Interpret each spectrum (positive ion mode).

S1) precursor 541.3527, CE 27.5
above 20% of base peak: 55.055 [C4H7+]	67.055 [C5H7+]	79.055 [C6H7+]	81.034 [C5H5O+]	81.071 [C6H9+]	91.055 [C7H7+]	93.070 [C7H9+]	95.086 [C7H11+]	105.070 [C8H9+]	119.086 [C9H11+]	131.086 [C10H11+]	145.101 [C11H13+]	275.201 [C18H27O2+]	541.354 [precursor].
Interpretation: The ion is C33H49O6+. Confidence 0.97.

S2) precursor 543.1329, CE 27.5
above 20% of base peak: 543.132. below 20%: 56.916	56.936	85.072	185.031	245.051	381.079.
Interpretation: Not annotated.

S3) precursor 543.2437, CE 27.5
above 20% of base peak: 73.066 [C4H9O+]	135.081 [C9H11O+]	187.112 [C13H15O+]	215.107 [C14H15O2+]	233.117 [C14H17O3+]	245.118 [C15H17O3+]	263.128 [C15H19O4+]. below 20%: 69.034 [C4H5O+]	85.029 [C4H5O2+]	97.029 [C5H5O2+]	127.039 [C6H7O3+]	159.117 [C12H15+]	173.096 [C12H13O+]	203.107 [C13H15O2+].
Interpretation: The ion is C26H39O12+. Confidence 0.91.

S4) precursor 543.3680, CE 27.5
above 20% of base peak: 55.055 [C4H7+]	67.055 [C5H7+]	79.055 [C6H7+]	81.071 [C6H9+]	91.055 [C7H7+]	93.071 [C7H9+]	105.070 [C8H9+]	543.368 [precursor]. below 20%: 95.086 [C7H11+]	107.086 [C8H11+]	119.086 [C9H11+]	131.086 [C10H11+]	145.101 [C11H13+]	525.357 [C33H49O5+ loss of H2O].
Interpretation: The ion is C33H51O6+. Confidence 0.98.

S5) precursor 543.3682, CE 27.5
above 20% of base peak: 67.055 [C5H7+]	81.071 [C6H9+]	91.055 [C7H7+]	543.368 [precursor]. below 20%: 55.055 [C4H7+]	79.055 [C6H7+]	93.071 [C7H9+]	95.086 [C7H11+]	105.070 [C8H9+]	117.070 [C9H9+]	119.086 [C9H11+]	131.086 [C10H11+]	145.101 [C11H13+]	525.358 [C33H49O5+ loss of H2O].
Interpretation: The ion is C33H51O6+. Confidence 0.98.

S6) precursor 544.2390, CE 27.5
above 20% of base peak: 153.018 [C7H5O4+]. below 20%: 69.034	81.034 [C5H5O+]	85.029 [C4H5O2+]	93.071	97.029	109.029 [C6H5O2+]	127.039 [C6H7O3+]	135.117	143.034 [C6H7O4+]	171.029 [C7H7O5+]	195.138	297.060	315.071 [C13H15O9+].
Interpretation: C25H38NO12+; most likely C25H34O12 as [M+NH4]+. No structure assigned. Confidence 0.99.

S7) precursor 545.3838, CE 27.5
above 20% of base peak: 67.055 [C5H7+]	79.055 [C6H7+]	81.071 [C6H9+]	91.055 [C7H7+]	93.071 [C7H9+]	95.086 [C7H11+]	105.070 [C8H9+]	107.086 [C8H11+]	119.086 [C9H11+]	131.086 [C10H11+]	133.101 [C10H13+]	145.101 [C11H13+]	527.374 [C33H51O5+ loss of H2O]	545.384 [precursor].
Interpretation: The ion is C33H53O6+. Confidence 0.94.

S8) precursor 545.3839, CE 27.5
above 20% of base peak: 55.055 [C4H7+]	67.055 [C5H7+]	79.055 [C6H7+]	81.034 [C5H5O+]	81.071 [C6H9+]	91.055 [C7H7+]	93.070 [C7H9+]	95.086 [C7H11+]	105.070 [C8H9+]	107.086 [C8H11+]	121.101 [C9H13+]	193.122 [C12H17O2+]	211.133 [C12H19O3+]	545.384 [precursor].
Interpretation: The ion is C33H53O6+. Confidence 0.94.

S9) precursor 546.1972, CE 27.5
above 20% of base peak: 178.050 [C9H8NO3+]. below 20%: 81.034	91.055	99.045 [C5H7O2+]	105.070 [C8H9+]	107.086	132.045 [C8H6NO+]	133.101 [C10H13+]	161.096 [C11H13O+]	163.112	179.107 [C11H15O2+]	189.091	351.145.
Interpretation: The ion is C27H32NO11+. Confidence 0.98.

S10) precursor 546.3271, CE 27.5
above 20% of base peak: 67.055 [C5H7+]	69.034 [C4H5O+]	79.055 [C6H7+]	81.034 [C5H5O+]	81.071 [C6H9+]	85.029 [C4H5O2+]	91.055 [C7H7+]	93.070 [C7H9+]	95.050 [C6H7O+]	105.070 [C8H9+]	193.123 [C12H17O2+]	211.133 [C12H19O3+]	285.169 [C15H25O5+]	301.164 [C15H25O6+].
Interpretation: C27H48NO10+; most likely C27H44O10 as [M+NH4]+. No structure assigned. Confidence 0.96.

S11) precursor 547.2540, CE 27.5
above 20% of base peak: 145.029 [C9H5O2+]	177.055 [C10H9O3+]. below 20%: 81.034	89.039 [C7H5+]	105.070	107.086 [C8H11+]	117.034 [C8H5O+]	133.101 [C10H13+]	137.096 [C9H13O+]	149.060 [C9H9O2+]	178.049	191.143 [C13H19O+]	321.097	339.108 [C16H19O8+].
Interpretation: The ion is C29H39O10+. Confidence 0.98.

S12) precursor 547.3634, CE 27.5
above 20% of base peak: 67.055 [C5H7+]	79.055 [C6H7+]	81.071 [C6H9+]	91.055 [C7H7+]	93.070 [C7H9+]	105.070 [C8H9+]	107.086 [C8H11+]	109.102 [C8H13+]	119.086 [C9H11+]	133.101 [C10H13+]	151.112 [C10H15O+]	253.144 [C14H21O4+]	259.206 [C18H27O+]	271.154 [C14H23O5+].
Interpretation: The ion is C32H51O7+. Confidence 0.96.

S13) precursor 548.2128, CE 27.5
above 20% of base peak: 70.066 [C4H8N+]	177.055 [C10H9O3+]	548.213 [precursor]. below 20%: 85.029	119.050	121.065	123.044 [C7H7O2+]	135.044	147.044 [C9H7O2+]	149.060 [C9H9O2+]	165.055 [C9H9O3+]	175.075	234.113 [C13H16NO3+]	329.102 [C18H17O6+].
Interpretation: C27H34NO11+; most likely C27H33NO11 as [M+H]+. No structure assigned. Likely class: Flavonoids. Confidence 0.95.

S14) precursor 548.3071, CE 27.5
above 20% of base peak: 57.034 [C3H5O+]	69.034 [C4H5O+]	73.029 [C3H5O2+]	81.071 [C6H9+]	85.029 [C4H5O2+]	95.086 [C7H11+]	97.029 [C5H5O2+]	109.102 [C8H13+]	115.039 [C5H7O3+]	127.039 [C6H7O3+]	133.050 [C5H9O4+]	145.050 [C6H9O4+]	191.180 [C14H23+]	219.175 [C15H23O+].
Interpretation: C26H46NO11+; most likely C26H42O11 as [M+NH4]+. No structure assigned. Likely class: Prenol lipids. Confidence 0.98.

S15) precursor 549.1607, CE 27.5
above 20% of base peak: 57.071 [C4H9+]	303.050 [C15H11O7+]. below 20%: 69.034	85.029	85.065 [C5H9O+]	127.039	137.024	153.018 [C7H5O4+]	167.071	178.050	229.050 [C13H9O4+]	229.107	247.117	257.044.
Interpretation: C26H29O13+; most likely C26H28O13 as [M+H]+. No structure assigned. Confidence 0.98.

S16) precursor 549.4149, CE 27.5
above 20% of base peak: 55.055 [C4H7+]	67.055 [C5H7+]	69.071 [C5H9+]	79.055 [C6H7+]	81.034 [C5H5O+]	81.071 [C6H9+]	83.086 [C6H11+]	85.029 [C4H5O2+]	91.055 [C7H7+]	93.070 [C7H9+]	95.086 [C7H11+]	193.122 [C12H17O2+]	211.133 [C12H19O3+]	549.415 [precursor].
Interpretation: The ion is C33H57O6+. Likely class: Glycerolipids. Confidence 0.98.

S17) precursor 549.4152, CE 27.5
above 20% of base peak: 55.055 [C4H7+]	67.055 [C5H7+]	69.071 [C5H9+]	79.055 [C6H7+]	81.034 [C5H5O+]	81.071 [C6H9+]	83.086 [C6H11+]	85.029 [C4H5O2+]	91.055 [C7H7+]	93.071 [C7H9+]	95.086 [C7H11+]	193.122 [C12H17O2+]	211.133 [C12H19O3+]	549.415 [precursor].
Interpretation: The ion is C33H57O6+. Likely class: Glycerolipids. Confidence 0.98.

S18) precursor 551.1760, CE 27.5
above 20% of base peak: 153.018 [C7H5O4+]	163.039 [C9H7O3+]	171.029 [C7H7O5+]	289.071 [C15H13O6+]. below 20%: 67.019 [C4H3O+]	69.034 [C4H5O+]	73.066 [C4H9O+]	81.034 [C5H5O+]	85.029 [C4H5O2+]	97.029 [C5H5O2+]	127.039 [C6H7O3+]	137.060 [C8H9O2+]	179.034 [C9H7O4+]	195.029 [C9H7O5+].
Interpretation: The ion is C26H31O13+. Likely class: Flavonoids. Confidence 1.00.

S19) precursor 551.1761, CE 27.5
above 20% of base peak: 153.018 [C7H5O4+]	163.039 [C9H7O3+]	171.029 [C7H7O5+]	289.071 [C15H13O6+]. below 20%: 57.071 [C4H9+]	67.019 [C4H3O+]	69.034 [C4H5O+]	73.066 [C4H9O+]	81.034 [C5H5O+]	85.029 [C4H5O2+]	97.029 [C5H5O2+]	127.039 [C6H7O3+]	137.060 [C8H9O2+]	195.029 [C9H7O5+].
Interpretation: The ion is C26H31O13+. Likely class: Flavonoids. Confidence 1.00.

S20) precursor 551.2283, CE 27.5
above 20% of base peak: 137.060 [C8H9O2+]	151.076 [C9H11O2+]	153.019 [C7H5O4+]	161.060 [C10H9O2+]	167.071 [C9H11O3+]	181.050 [C9H9O4+]	327.123 [C19H19O5+]	341.139 [C20H21O5+]	359.149 [C20H23O6+]	551.229 [precursor]. below 20%: 91.055 [C7H7+]	105.070 [C8H9+]	153.054 [C8H9O3+]	209.153 [C13H21O2+].
Interpretation: Best ion formula, uncertain: C31H35O9+. Confidence 0.81.

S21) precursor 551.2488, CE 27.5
above 20% of base peak: 153.018 [C7H5O4+]. below 20%: 81.071 [C6H9+]	93.071 [C7H9+]	105.070 [C8H9+]	107.086 [C8H11+]	109.102 [C8H13+]	119.086 [C9H11+]	121.101 [C9H13+]	125.096 [C8H13O+]	133.101 [C10H13+]	137.060 [C8H9O2+]	147.117 [C11H15+]	167.071 [C9H11O3+]	219.174 [C15H23O+].
Interpretation: The ion is C28H39O11+. Confidence 1.00.

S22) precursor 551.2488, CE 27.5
above 20% of base peak: 153.018 [C7H5O4+]. below 20%: 81.071 [C6H9+]	93.071 [C7H9+]	105.070 [C8H9+]	107.086 [C8H11+]	109.102 [C8H13+]	119.086 [C9H11+]	121.101 [C9H13+]	125.096 [C8H13O+]	133.101 [C10H13+]	137.060 [C8H9O2+]	147.117 [C11H15+]	167.071 [C9H11O3+]	219.174 [C15H23O+].
Interpretation: The ion is C28H39O11+. Confidence 1.00.

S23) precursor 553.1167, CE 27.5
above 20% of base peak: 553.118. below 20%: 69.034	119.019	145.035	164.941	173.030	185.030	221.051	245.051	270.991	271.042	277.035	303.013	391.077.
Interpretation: No confident match or formula.

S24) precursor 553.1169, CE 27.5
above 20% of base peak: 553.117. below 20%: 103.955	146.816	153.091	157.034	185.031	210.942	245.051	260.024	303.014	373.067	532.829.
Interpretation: Unassigned.

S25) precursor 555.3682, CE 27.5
above 20% of base peak: 67.055 [C5H7+]	69.071 [C5H9+]	79.055 [C6H7+]	81.071 [C6H9+]	91.055 [C7H7+]	93.071 [C7H9+]	95.086 [C7H11+]	97.065 [C6H9O+]	105.070 [C8H9+]	119.086 [C9H11+]	133.101 [C10H13+]	147.117 [C11H15+]	275.201 [C18H27O2+]	555.368 [precursor].
Interpretation: The ion is C34H51O6+. Confidence 0.98.

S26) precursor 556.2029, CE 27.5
above 20% of base peak: 85.029 [C4H5O2+]	91.055 [C7H7+]. below 20%: 55.019	57.034 [C3H5O+]	61.029 [C2H5O2+]	69.034 [C4H5O+]	73.029 [C3H5O2+]	81.034	97.029 [C5H5O2+]	115.039 [C5H7O3+]	127.039 [C6H7O3+]	133.050 [C5H9O4+]	145.050 [C6H9O4+]	245.081 [C14H13O4+].
Interpretation: C25H34NO13+; most likely C25H30O13 as [M+NH4]+. No structure assigned. Confidence 0.99.
Ranked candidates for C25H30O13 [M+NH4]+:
O=C(OCc1ccccc1)c1cc(O)ccc1OC1OC(COC2OCC(O)C(O)C2O)C(O)C(O)C1O (in silico): 0.08
O=C(OCc1ccccc1)c1c(O)cccc1OC1OC(COC2OCC(O)C(O)C2O)C(O)C(O)C1O (in silico): 0.05
O=C(OCc1ccccc1)c1ccc(OC2OC(COC3OCC(O)C(O)C3O)C(O)C(O)C2O)cc1O: 0.04
none of these: 0.83

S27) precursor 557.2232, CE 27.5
above 20% of base peak: 153.018 [C7H5O4+]	225.149 [C13H21O3+]. below 20%: 69.034 [C4H5O+]	81.034 [C5H5O+]	97.066	109.029 [C6H5O2+]	125.096	127.039 [C6H7O3+]	143.034 [C6H7O4+]	171.029 [C7H7O5+]	207.138 [C13H19O2+]	243.159 [C13H23O4+]	297.062	315.071 [C13H15O9+].
Interpretation: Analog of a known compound (CC1=CC(=O)CC(C)(C)C1CCC(C)OC1OC(COC(=O)c2cc(O)c(O)c(O)c2)C(O)C(O)C1O); mass difference +31.9898, +O2. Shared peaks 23, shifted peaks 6. So [M+H]+ of C26H36O13. The scaffold is a hypothesis.

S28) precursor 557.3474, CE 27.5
above 20% of base peak: 55.055 [C4H7+]	67.055 [C5H7+]	79.055 [C6H7+]	81.034 [C5H5O+]	81.071 [C6H9+]	91.055 [C7H7+]	93.071 [C7H9+]	95.050 [C6H7O+]	105.070 [C8H9+]	107.086 [C8H11+]	119.086 [C9H11+]	291.196 [C18H27O3+]	539.337 [C33H47O6+ loss of H2O]	557.348 [precursor].
Interpretation: The ion is C33H49O7+. Confidence 0.93.

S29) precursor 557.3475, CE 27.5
above 20% of base peak: 55.055 [C4H7+]	67.055 [C5H7+]	69.071 [C5H9+]	79.055 [C6H7+]	81.071 [C6H9+]	91.055 [C7H7+]	93.070 [C7H9+]	95.086 [C7H11+]	105.070 [C8H9+]	119.086 [C9H11+]	133.101 [C10H13+]	145.101 [C11H13+]	275.201 [C18H27O2+]	557.348 [precursor].
Interpretation: The ion is C33H49O7+. Confidence 0.97.

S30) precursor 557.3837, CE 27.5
above 20% of base peak: 55.055 [C4H7+]	67.055 [C5H7+]	79.055 [C6H7+]	81.071 [C6H9+]	91.055 [C7H7+]	93.070 [C7H9+]	95.086 [C7H11+]	105.070 [C8H9+]	119.086 [C9H11+]	131.086 [C10H11+]	133.101 [C10H13+]	145.101 [C11H13+]	539.374 [C34H51O5+ loss of H2O]	557.387 [precursor].
Interpretation: The ion is C34H53O6+. Confidence 1.00.

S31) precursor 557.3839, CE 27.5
above 20% of base peak: 67.055 [C5H7+]	79.055 [C6H7+]	81.071 [C6H9+]	91.055 [C7H7+]	93.070 [C7H9+]	95.086 [C7H11+]	105.070 [C8H9+]	119.086 [C9H11+]	131.086 [C10H11+]	145.101 [C11H13+]	447.327 [C31H43O2+]	465.337 [C31H45O3+ loss of C3H8O3]	539.373 [C34H51O5+ loss of H2O]	557.385 [precursor].
Interpretation: The ion is C34H53O6+. Confidence 1.00.

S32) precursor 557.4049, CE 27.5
above 20% of base peak: 55.055 [C4H7+]	57.034 [C3H5O+]	57.071 [C4H9+]	67.055 [C5H7+]	71.086 [C5H11+]	79.055 [C6H7+]	81.071 [C6H9+]	89.060	93.070 [C7H9+]	129.055 [C6H9O3+]	133.086	301.164	313.274 [C19H37O3+]	539.395 [C31H55O7+ loss of H2O].
Interpretation: C31H57O8+; most likely C31H56O8 as [M+H]+. No structure assigned. Confidence 0.97.

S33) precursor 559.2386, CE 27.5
above 20% of base peak: 153.018 [C7H5O4+]	209.154 [C13H21O2+]. below 20%: 81.071 [C6H9+]	93.070 [C7H9+]	95.050 [C6H7O+]	107.086 [C8H11+]	123.045 [C7H7O2+]	127.039 [C6H7O3+]	131.086 [C10H11+]	133.102 [C10H13+]	151.112 [C10H15O+]	171.029 [C7H7O5+]	227.164 [C13H23O3+]	315.071 [C13H15O9+].
Interpretation: C26H39O13+; most likely C26H38O13 as [M+H]+. No structure assigned. Confidence 0.72.
Ranked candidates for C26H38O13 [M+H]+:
CC(C=CC1(O)C(C)(C)CC(O)CC1(C)O)OC1OC(COC(=O)c2cc(O)c(O)c(O)c2)C(O)C(O)C1O: 0.10
CC(CCC1(O)C2(C)COC1(C)CC(O)C2)OC1OC(COC(=O)c2cc(O)c(O)c(O)c2)C(O)C(O)C1O (in silico): 0.04
CC(CCC1(O)C(CO)CC(=O)CC1(C)C)OC1OC(COC(=O)c2cc(O)c(O)c(O)c2)C(O)C(O)C1O (in silico): 0.03
none of these: 0.83

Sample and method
Organism listed for the study: Syzygium hancei
Acquired on: Q Exactive
Title: Reference metabolome of Syzygium hancei, several tissues, redundant spectra removed
